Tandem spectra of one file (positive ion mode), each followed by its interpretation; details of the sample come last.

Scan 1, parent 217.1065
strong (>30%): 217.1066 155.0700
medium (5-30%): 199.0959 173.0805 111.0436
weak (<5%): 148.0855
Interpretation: C10H17O5+ fits the precursor and fragments; [M+H]+ of C10H16O5. Structure not assigned. Retention time: 26 s.
Peak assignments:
- 111.0436: C6H7O2+
- 155.0700: C8H11O3+ (loss of C2H6O2)
- 173.0805: C8H13O4+ (loss of C2H4O)
- 199.0959: C10H15O4+ (loss of H2O)
- 217.1066: C10H17O5+ precursor

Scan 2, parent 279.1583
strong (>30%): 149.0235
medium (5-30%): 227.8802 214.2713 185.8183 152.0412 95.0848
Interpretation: Ion C16H23O4+, likely [M+H]+ of C16H22O4; structure open. Likely class: Benzene and substituted derivatives. Retention time: 71 s.
Peak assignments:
- 95.0848: C7H11+
- 149.0235: C8H5O3+
Structure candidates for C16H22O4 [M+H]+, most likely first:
- Dibutyl phthalate, CCCCOC(=O)c1ccccc1C(=O)OCCCC: 31%
- Diisobutyl phthalate, CC(C)COC(=O)c1ccccc1C(=O)OCC(C)C: 5%
- Octyl hydrogen phthalate, CCCCCCCCOC(=O)c1ccccc1C(=O)O: 4%
- other: 60%

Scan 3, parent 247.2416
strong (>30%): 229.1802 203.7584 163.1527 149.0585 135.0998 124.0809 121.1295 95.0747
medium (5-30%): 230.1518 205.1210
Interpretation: Unknown. Retention time: 42 s.

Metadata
Species: Homo sapiens
Acquired on: LTQ Orbitrap Velos
Method: lipidomics, positive mode
Treatment: MERS-CoV expressing RFP infection
Material: Calu-3 2B4 cells
Time: 0 hours
Dataset: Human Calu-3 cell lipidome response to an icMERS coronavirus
